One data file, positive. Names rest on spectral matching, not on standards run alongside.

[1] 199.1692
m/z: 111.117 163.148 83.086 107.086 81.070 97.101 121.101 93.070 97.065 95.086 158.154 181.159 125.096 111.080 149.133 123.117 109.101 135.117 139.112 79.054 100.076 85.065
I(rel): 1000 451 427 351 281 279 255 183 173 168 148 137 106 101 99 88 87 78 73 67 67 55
label: [C8H15+ loss of C4H8O2] [C12H19+ loss of 2 H2O] [C6H11+] [C8H11+ loss of C4H12O2] [C6H9+] [C7H13+] [C9H13+ loss of C3H10O2] [C7H9+] [C6H9O+] [C7H11+] - [C12H21O+ loss of H2O] [C8H13O+ loss of C4H10O] [C7H11O+ loss of C5H12O] - [C9H15+ loss of C3H8O2] [C8H13+ loss of C4H10O2] [C10H15+ loss of C2H8O2] [C9H15O+ loss of C3H8O] [C6H7+] - [C5H9O+]
Putatively 3-hydroxylauric acid (C12H24O3, [M+H-H2O]+): CCCCCCCCCC(O)CC(=O)O Shorthand FA 12:0;O. Chain, branch and double-bond positions are not determined. RT 587 s.

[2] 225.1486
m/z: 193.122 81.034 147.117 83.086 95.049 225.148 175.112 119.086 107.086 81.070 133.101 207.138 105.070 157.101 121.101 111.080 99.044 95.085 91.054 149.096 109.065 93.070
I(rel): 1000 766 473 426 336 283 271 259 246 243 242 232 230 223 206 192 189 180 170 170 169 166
label: [C12H17O2+ loss of CH4O] - [C11H15+ loss of C2H6O3] [C6H11+] [C6H7O+] [C13H21O3+ precursor] [C12H15O+ loss of CH6O2] [C9H11+] [C8H11+] [C6H9+] [C10H13+ loss of C3H8O3] [C13H19O2+ loss of H2O] [C8H9+] - [C9H13+] [C7H11O+] - [C7H11+] [C7H7+] [C10H13O+ loss of C3H8O2] [C7H9O+] [C7H9+]
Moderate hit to Methyl jasmonate, CCC=CCC1C(=O)CCC1CC(=O)OC; C13H20O3 as [M+H]+. The formula is firmer than the structure. Compound class: Lipids and lipid-like molecules > Fatty Acyls. RT 484 s.

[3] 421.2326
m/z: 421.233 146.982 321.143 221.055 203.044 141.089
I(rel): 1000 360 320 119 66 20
label: [C18H39NaO7P+ precursor] [C2H5NaO4P+] [C12H27NaO6P+] [C6H15NaO5P+] [C6H13NaO4P+] [C6H14NaO2+]
Level 2: Tri(butoxyethyl)phosphate | C18H39O7P | [M+Na]+ | CCCCOCCOP(=O)(OCCOCCCC)OCCOCCCC. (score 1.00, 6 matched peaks). RT 625 s.

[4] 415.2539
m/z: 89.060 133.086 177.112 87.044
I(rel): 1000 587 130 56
label: [C4H9O2+] [C6H13O3+] [C8H17O4+] [C4H7O2+]
Tentative: Nonaethylene glycol (C18H38O10, [M+H]+), OCCOCCOCCOCCOCCOCCOCCOCCOCCO, or a close isomer. RT 236 s.

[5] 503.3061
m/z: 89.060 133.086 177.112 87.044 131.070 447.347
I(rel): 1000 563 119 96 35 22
label: [C4H9O2+ (piece *CCOCCO)] [C6H13O3+ (piece *CCOCCOCCO)] [C8H17O4+ (piece *CCOCCOCCOCCO)] [C4H7O2+] [C6H11O3+] -
[M+H]+, C22H46O12, OCCOCCOCCOCCOCCOCCOCCOCCOCCOCCOCCO, undecaethylene glycol [level 2]. RT 260 s.

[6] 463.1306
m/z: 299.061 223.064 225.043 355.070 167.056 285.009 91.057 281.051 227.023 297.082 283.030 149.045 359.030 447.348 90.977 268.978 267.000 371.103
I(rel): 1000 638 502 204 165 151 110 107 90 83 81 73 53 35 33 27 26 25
label: [C16H13NO3S+•] - - - - - [C4H11S+] [C16H11NO2S+•] - - - - [C17H9F2N2O3S+] - - - - -
C23H25F3N2O5S, [M+H-2H2O]+, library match (level 2). SMILES CC1CN(c2ccc(OC(F)(F)F)cc2)CC(C)N1S(=O)(=O)c1cccc2c1CC(C(=O)O)C2. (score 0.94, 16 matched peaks). RT 655 s.

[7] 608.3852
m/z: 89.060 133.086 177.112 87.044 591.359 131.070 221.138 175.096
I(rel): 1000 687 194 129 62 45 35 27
label: [C4H9O2+] [C6H13O3+] [C8H17O4+] [C4H7O2+] - - [C10H21O5+] -
C26H54O14, [M+NH4]+: HO-PEG13-OH or an isomer (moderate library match). OCCOCCOCCOCCOCCOCCOCCOCCOCCOCCOCCOCCOCCO. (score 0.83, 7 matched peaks). RT 278 s.

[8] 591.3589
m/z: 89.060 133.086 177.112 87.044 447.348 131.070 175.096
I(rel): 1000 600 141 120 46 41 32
label: [C4H9O2+ (piece *CCOCCO)] [C6H13O3+ (piece *CCOCCOCCO)] [C8H17O4+ (piece *CCOCCOCCOCCO)] [C4H7O2+] - [C6H11O3+] [C8H15O4+]
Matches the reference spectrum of HO-PEG13-OH. Formula C26H54O14, ion [M+H]+, structure OCCOCCOCCOCCOCCOCCOCCOCCOCCOCCOCCOCCOCCO. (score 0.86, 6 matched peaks). RT 279 s.

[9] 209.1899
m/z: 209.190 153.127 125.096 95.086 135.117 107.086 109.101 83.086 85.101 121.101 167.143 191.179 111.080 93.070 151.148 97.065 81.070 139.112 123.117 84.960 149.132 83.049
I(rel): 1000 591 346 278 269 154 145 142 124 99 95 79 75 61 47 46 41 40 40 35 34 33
label: [C14H25O+ precursor] [C10H17O+ loss of C4H8] [C8H13O+ (piece *C#CC(C)(O)CC(C)C)] [C7H11+] [C10H15+ loss of C4H10O] [C8H11+] [C8H13+] [C6H11+] [C6H13+] [C9H13+ loss of C5H12O] [C11H19O+ loss of C3H6] [C14H23+ loss of H2O] [C7H11O+ loss of C7H14] - - - - [C9H15O+ loss of C5H10] - - - -
Level 2: 2,4,7,9-Tetramethyl-5-decyne-4,7-diol | C14H26O2 | [M+H-H2O]+ | CC(C)CC(C)(O)C#CC(C)(O)CC(C)C. Class: Organic oxygen compounds > Organooxygen compounds. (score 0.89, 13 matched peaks). RT 565 s.

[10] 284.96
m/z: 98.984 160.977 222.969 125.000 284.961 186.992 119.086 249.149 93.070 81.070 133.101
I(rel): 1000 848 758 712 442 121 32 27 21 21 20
[M+H]+, C6H12Cl3O4P, O=P(OCCCl)(OCCCl)OCCCl, Tris(2-chloroethyl) phosphate [level 2]. Compound class: Organic acids and derivatives / Organic phosphoric acids and derivatives. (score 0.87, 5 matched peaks). RT 448 s.

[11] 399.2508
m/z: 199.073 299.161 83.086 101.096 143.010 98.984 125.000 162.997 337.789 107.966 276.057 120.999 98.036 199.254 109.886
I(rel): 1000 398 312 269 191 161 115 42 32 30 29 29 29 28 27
label: [C6H16O5P+] [C12H28O6P+] [C6H11+] [C6H13O+] [C2H8O5P+] [H4O4P+] [C2H6O4P+] - - - - - - - -
[M+H]+ of C18H39O7P. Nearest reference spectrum Tri(butoxyethyl)phosphate, O=P(OCCOCCCC)(OCCOCCCC)OCCOCCCC; the fit is partial, so an isomer is as likely. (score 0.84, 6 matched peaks). RT 703 s.

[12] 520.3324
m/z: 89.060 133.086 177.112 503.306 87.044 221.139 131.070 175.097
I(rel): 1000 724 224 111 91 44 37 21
label: [C4H9O2+ (piece *CCOCCO)] [C6H13O3+ (piece *CCOCCOCCO)] [C8H17O4+ (piece *CCOCCOCCOCCO)] [C22H47O12+ loss of NH3] [C4H7O2+] [C10H21O5+ (piece *CCOCCOCCOCCOCCO)] [C6H11O3+] [C8H15O4+]
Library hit: undecaethylene glycol; C22H46O12; [M+NH4]+; C(COCCOCCOCCOCCO)OCCOCCOCCOCCOCCOCCO. (Organic oxygen compounds > Organooxygen compounds). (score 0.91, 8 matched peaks). RT 259 s.

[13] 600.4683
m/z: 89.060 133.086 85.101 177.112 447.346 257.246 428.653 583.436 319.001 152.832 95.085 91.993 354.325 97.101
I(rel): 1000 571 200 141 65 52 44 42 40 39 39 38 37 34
label: [C4H9O2+] [C6H13O3+] [C6H13+] [C8H17O4+] - - - - - - - - - -
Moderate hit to Polidocanol, CCCCCCCCCCCCOCCOCCOCCOCCOCCOCCOCCOCCOCCO; C30H62O10 as [M+NH4]+. The formula is firmer than the structure. Chain isomers are possible. Belongs to Organooxygen compounds. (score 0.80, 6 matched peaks). RT 652 s.

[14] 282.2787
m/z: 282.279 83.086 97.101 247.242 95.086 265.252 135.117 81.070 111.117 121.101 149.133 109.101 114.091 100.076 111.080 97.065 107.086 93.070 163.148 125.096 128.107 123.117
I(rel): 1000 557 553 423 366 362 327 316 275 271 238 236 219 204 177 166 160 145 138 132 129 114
label: [C18H36NO+ precursor] [C6H11+] [C7H13+] [C18H31+ loss of H2O + NH3] [C7H11+] [C18H33O+ loss of NH3] [C10H15+] [C6H9+] [C8H15+] [C9H13+] [C11H17+] [C8H13+] [C6H12NO+] [C5H10NO+] [C7H11O+] [C6H9O+] [C8H11+] [C7H9+] - [C8H13O+] [C7H14NO+] [C9H15+]
[M+H]+ of FA 18:1 amide, C18H35NO; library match, given at the level the spectrum supports. RT 674 s.

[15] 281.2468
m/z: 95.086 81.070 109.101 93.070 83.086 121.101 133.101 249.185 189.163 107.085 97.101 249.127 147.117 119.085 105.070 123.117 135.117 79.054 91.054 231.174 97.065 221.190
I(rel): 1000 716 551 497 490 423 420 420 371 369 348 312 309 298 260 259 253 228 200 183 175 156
label: [C7H11+] [C6H9+] [C8H13+] [C7H9+] [C6H11+] [C9H13+] [C10H13+] - - [C8H11+] [C7H13+] - [C11H15+] [C9H11+] [C8H9+] [C9H15+] [C10H15+] [C6H7+] [C7H7+] - [C6H9O+] -
Tentative: FA 18:2 (C18H32O2, [M+H]+). Alternative with the same formula: Chaulmoogric Acid. RT 643 s.

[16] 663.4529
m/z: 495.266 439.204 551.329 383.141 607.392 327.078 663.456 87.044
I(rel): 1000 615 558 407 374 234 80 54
label: [C30H40O4P+] [C26H32O4P+] [C34H48O4P+] [C22H24O4P+] [C38H56O4P+ loss of C4H8] - [C42H64O4P+ precursor] -
Tris(2,4-di-tert-butylphenyl)phosphate, C42H63O4P, [M+H]+, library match (level 2). SMILES CC(C)(C)c1ccc(OP(=O)(Oc2ccc(C(C)(C)C)cc2C(C)(C)C)Oc2ccc(C(C)(C)C)cc2C(C)(C)C)c(C(C)(C)C)c1. (Organic acids and derivatives / Organic phosphoric acids and derivatives). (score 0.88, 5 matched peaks). RT 757 s.

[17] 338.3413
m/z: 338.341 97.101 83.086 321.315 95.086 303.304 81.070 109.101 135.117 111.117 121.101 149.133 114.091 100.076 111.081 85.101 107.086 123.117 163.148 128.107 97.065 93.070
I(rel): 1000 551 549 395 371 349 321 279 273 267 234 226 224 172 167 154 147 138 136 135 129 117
label: [C22H44NO+ precursor] [C7H13+] [C6H11+] [C22H41O+ loss of NH3] [C7H11+] [C22H39+ loss of H2O + NH3] [C6H9+] [C8H13+] [C10H15+] [C8H15+] [C9H13+] [C11H17+] [C6H12NO+] [C5H10NO+] [C7H11O+] [C6H13+] [C8H11+] [C9H15+] [C12H19+] [C7H14NO+] [C6H9O+] [C7H9+]
Lipid FA 22:1 amide (C22H43NO, [M+H]+), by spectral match. RT 750 s.

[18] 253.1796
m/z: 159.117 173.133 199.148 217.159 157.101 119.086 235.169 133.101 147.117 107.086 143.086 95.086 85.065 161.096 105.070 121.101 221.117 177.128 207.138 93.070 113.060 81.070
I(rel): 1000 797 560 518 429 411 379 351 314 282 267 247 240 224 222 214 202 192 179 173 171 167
label: [C12H15+ loss of C3H10O3] [C13H17+ loss of C2H8O3] [C15H19+ loss of 3 H2O] [C15H21O+ loss of 2 H2O] [C12H13+ loss of C3H12O3] [C9H11+] [C15H23O2+ loss of H2O] [C10H13+] [C11H15+] [C8H11+] - [C7H11+] [C5H9O+] - [C8H9+] [C9H13+] - [C12H17O+ loss of C3H8O2] - [C7H9+] - [C6H9+]
Level 3: C15H24O3 | [M+H]+ | ilicic acid or isomer | C=C(C(=O)O)C1CCC2(C)CCCC(C)(O)C2C1. (Prenol lipids). RT 477 s.

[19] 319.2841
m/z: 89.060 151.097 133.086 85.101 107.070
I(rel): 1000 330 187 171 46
label: - [C6H15O4+] - [C6H13+] [C4H11O3+]
C18H38O4, seen as [M+H]+. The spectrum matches Triethylene Glycol Monododecyl Ether, CCCCCCCCCCCCOCCOCCOCCO (MSI level 2). The spectrum does not place double bonds or branches. RT 655 s.

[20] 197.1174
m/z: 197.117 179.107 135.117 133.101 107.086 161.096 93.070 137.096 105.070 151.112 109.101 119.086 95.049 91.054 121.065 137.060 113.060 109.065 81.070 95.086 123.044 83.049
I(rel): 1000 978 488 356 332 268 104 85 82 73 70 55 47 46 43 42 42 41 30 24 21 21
label: [C11H17O3+ precursor] [C11H15O2+ loss of H2O] [C10H15+ loss of CH2O3] [C10H13+ loss of CH2O2 + H2O] [C8H11+ loss of C3H6O3] [C11H13O+ loss of 2 H2O] [C7H9+] [C9H13O+ loss of C2H4O2] [C8H9+ loss of C3H8O3] [C10H15O+ loss of CH2O2] [C8H13+ loss of C3H4O3] [C9H11+ loss of C2H6O3] [C6H7O+] [C7H7+] [C8H9O+ loss of C3H8O2] [C8H9O2+ loss of C3H8O] [C6H9O2+ loss of C5H8O] [C7H9O+ loss of C4H8O2] [C6H9+] [C7H11+] [C7H7O2+ loss of C4H10O] [C5H7O+]
Level 2: Loliolide | C11H16O3 | [M+H]+ | CC1(C)CC(O)CC2(C)OC(=O)C=C12. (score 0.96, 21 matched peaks). RT 301 s.

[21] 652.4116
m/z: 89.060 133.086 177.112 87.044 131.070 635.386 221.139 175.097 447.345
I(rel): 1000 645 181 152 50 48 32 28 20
label: [C4H9O2+] [C6H13O3+] [C8H17O4+] [C4H7O2+] [C6H11O3+] [C28H59O15+ loss of NH3] [C10H21O5+] [C8H15O4+] -
[M+NH4]+ of C28H58O15. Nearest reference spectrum HO-PEG14-OH, OCCOCCOCCOCCOCCOCCOCCOCCOCCOCCOCCOCCOCCOCCO; the fit is partial, so an isomer is as likely. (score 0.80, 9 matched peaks). RT 287 s.

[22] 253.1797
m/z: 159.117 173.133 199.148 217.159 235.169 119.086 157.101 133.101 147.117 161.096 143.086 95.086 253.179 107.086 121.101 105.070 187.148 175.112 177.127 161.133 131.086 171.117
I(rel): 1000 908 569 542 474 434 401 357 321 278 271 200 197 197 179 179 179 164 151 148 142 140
label: [C12H15+ loss of C3H10O3] [C13H17+ loss of C2H8O3] [C15H19+ loss of 3 H2O] [C15H21O+ loss of 2 H2O] [C15H23O2+ loss of H2O] [C9H11+] [C12H13+ loss of C3H12O3] [C10H13+] [C11H15+] - - [C7H11+] [C15H25O3+ precursor] [C8H11+] [C9H13+] [C8H9+] - - [C12H17O+ loss of C3H8O2] - [C10H11+] -
Formula C15H24O3, ion [M+H]+. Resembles ilicic acid (C=C(C(=O)O)C1CCC2(C)CCCC(C)(O)C2C1) but not peak for peak; possibly an isomer. Class: Lipids and lipid-like molecules / Prenol lipids. RT 443 s.

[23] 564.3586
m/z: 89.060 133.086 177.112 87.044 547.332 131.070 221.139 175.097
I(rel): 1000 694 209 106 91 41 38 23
label: [C4H9O2+ (piece *CCOCCO)] [C6H13O3+ (piece *CCOCCOCCO)] [C8H17O4+ (piece *CCOCCOCCOCCO)] [C4H7O2+] [C24H51O13+ loss of NH3] [C6H11O3+] [C10H21O5+ (piece *CCOCCOCCOCCOCCO)] [C8H15O4+]
dodecaethylene glycol, C24H50O13, [M+NH4]+, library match (level 2). SMILES O(CCOCCOCCO)CCOCCOCCOCCOCCOCCOCCOCCOCCO. RT 269 s.

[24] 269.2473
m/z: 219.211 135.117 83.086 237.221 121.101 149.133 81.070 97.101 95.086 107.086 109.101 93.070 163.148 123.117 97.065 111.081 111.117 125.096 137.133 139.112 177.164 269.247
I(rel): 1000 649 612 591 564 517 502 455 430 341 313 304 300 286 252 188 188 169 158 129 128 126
label: [C16H27+ loss of CH6O2] [C10H15+] [C6H11+] [C16H29O+ loss of CH4O] [C9H13+] - [C6H9+] [C7H13+] [C7H11+] [C8H11+] [C8H13+] [C7H9+] - [C9H15+] [C6H9O+] [C7H11O+] [C8H15+] [C8H13O+] [C10H17+] [C9H15O+] - [C17H33O2+ precursor]
C17H32O2, seen as [M+H]+: FA 16:1 methyl ester. RT 652 s.

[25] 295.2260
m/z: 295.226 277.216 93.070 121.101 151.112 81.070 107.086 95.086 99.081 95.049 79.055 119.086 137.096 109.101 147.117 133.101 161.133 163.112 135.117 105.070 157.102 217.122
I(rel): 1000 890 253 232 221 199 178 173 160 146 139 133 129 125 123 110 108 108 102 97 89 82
label: [C18H31O3+ precursor] [C18H29O2+ loss of H2O] [C7H9+] [C9H13+] [C10H15O+] [C6H9+] [C8H11+] [C7H11+] [C6H11O+] - [C6H7+] [C9H11+] [C9H13O+] [C8H13+] [C11H15+] [C10H13+] [C12H17+] [C11H15O+] [C10H15+] [C8H9+] - -
Tentative: FA 18:3;O (C18H30O3, [M+H]+). The places of the oxygens and of any double bond are not determined. Belongs to fatty acid. RT 489 s.

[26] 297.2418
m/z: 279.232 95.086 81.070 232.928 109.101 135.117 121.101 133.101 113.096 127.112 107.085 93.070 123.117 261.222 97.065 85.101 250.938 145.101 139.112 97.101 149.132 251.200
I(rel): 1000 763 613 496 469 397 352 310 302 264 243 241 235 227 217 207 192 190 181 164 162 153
label: [C18H31O2+ loss of H2O] [C7H11+] [C6H9+] - [C8H13+] [C10H15+] [C9H13+] [C10H13+] [C7H13O+] - [C8H11+] [C7H9+] [C9H15+] [C18H29O+ loss of 2 H2O] - [C6H13+] - [C11H13+] [C9H15O+] [C7H13+] [C11H17+] -
Tentative: FA 18:2;O (C18H32O3, [M+H]+). Class: fatty acid. RT 537 s.

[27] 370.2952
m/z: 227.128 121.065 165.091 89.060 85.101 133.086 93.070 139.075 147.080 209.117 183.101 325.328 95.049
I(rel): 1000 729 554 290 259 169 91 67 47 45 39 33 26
label: [C12H19O4+] [C8H9O+] [C10H13O2+] - [C6H13+] - [C7H9+] [C8H11O2+] [C10H11O+] - [C10H15O3+] - [C6H7O+]
C21H36O4, seen as [M+NH4]+: MG 18:3. Belongs to monoacylglycerol. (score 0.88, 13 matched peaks). RT 644 s.

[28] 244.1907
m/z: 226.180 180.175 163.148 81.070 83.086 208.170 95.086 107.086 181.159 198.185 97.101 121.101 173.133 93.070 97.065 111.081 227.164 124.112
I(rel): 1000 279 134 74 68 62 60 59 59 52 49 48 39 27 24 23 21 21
label: [C13H24NO2+ loss of H2O] [C12H22N+ loss of CH2O2 + H2O] [C12H19+ loss of CH7NO3] [C6H9+] [C6H11+] - [C7H11+] [C8H11+] [C12H21O+ loss of CH5NO2] [C12H24NO+ loss of CH2O2] [C7H13+] [C9H13+] [C13H17+ loss of H9NO3] - - [C7H11O+] - -
Neutral formula C13H25NO3 ([M+H]+); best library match N-Undecanoylglycine, SMILES CCCCCCCCCCC(=O)NCC(=O)O. The spectrum does not place double bonds or branches. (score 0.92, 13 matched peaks). RT 448 s.

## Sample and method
Source given for the study: environmental samples
Mass spectrometer: Q Exactive
Preparation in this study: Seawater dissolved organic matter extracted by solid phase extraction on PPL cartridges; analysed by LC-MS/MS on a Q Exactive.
Setting: coral reef
Extract: PPL solid phase extraction
Material: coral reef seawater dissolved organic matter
Data set: Coral Reef DOM - HRAMP
Tags: Coral reef, DOM, Dissolved Organic Matter, Environmental Metabolomics
